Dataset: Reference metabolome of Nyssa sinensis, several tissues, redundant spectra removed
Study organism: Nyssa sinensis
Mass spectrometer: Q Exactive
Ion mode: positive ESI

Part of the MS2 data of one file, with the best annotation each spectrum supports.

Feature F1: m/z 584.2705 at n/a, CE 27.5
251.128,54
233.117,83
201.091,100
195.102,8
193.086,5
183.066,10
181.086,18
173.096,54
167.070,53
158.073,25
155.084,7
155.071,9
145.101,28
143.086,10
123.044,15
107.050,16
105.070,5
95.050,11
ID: Likely formula C28H38O12 ([M+NH4]+, ion C28H42NO12+). Class: Lignan glycosides.
Structure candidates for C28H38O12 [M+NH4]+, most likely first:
0.18 COc1cc(C2OC(c3cc(OC)c(OC4OC(CO)C(O)C(O)C4O)c(OC)c3)C(C)C2C)cc(OC)c1O (in silico)
0.82 not listed
Peak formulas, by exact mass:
251.128: C14H19O4+
233.117: C14H17O3+
201.091: C13H13O2+
195.102: C11H15O3+
193.086: C11H13O3+
183.066: C9H11O4+
181.086: C10H13O3+
173.096: C12H13O+
167.070: C9H11O3+
158.073: C11H10O+•
155.071: C8H11O3+
145.101: C11H13+
143.086: C11H11+
123.044: C7H7O2+
107.050: C7H7O+
105.070: C8H9+
95.050: C6H7O+

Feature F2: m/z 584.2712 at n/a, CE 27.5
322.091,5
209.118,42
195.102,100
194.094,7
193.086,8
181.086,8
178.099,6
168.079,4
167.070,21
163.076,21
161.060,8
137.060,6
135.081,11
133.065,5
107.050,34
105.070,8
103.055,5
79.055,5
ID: Likely formula C28H38O12 ([M+NH4]+, ion C28H42NO12+).
Structure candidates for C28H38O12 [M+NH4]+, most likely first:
0.10 COc1cc(C=CCO)cc(OC)c1OC(C)Cc1cc(OC)c(OC2OC(CO)C(O)C(O)C2O)c(OC)c1 (in silico)
0.09 C=CCc1cc(OC)c(OC(C)C(OC2OC(CO)C(O)C(O)C2O)c2cc(OC)c(O)c(OC)c2)c(OC)c1
0.81 not listed
Peak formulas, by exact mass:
209.118: C12H17O3+
195.102: C11H15O3+
193.086: C11H13O3+
181.086: C10H13O3+
167.070: C9H11O3+
163.076: C10H11O2+
161.060: C10H9O2+
137.060: C8H9O2+
135.081: C9H11O+
133.065: C9H9O+
107.050: C7H7O+
105.070: C8H9+
103.055: C8H7+
79.055: C6H7+

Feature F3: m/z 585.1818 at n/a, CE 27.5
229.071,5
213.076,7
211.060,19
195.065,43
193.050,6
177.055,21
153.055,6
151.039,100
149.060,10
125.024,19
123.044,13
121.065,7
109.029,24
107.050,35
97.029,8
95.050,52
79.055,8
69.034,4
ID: Composition C26H33O15+; not identified further.
Peak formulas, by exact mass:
229.071: C10H13O6+
213.076: C10H13O5+
211.060: C10H11O5+
195.065: C10H11O4+
193.050: C10H9O4+
177.055: C10H9O3+
153.055: C8H9O3+
151.039: C8H7O3+
149.060: C9H9O2+
125.024: C6H5O3+
123.044: C7H7O2+
121.065: C8H9O+
109.029: C6H5O2+
107.050: C7H7O+
97.029: C5H5O2+
95.050: C6H7O+
79.055: C6H7+
69.034: C4H5O+
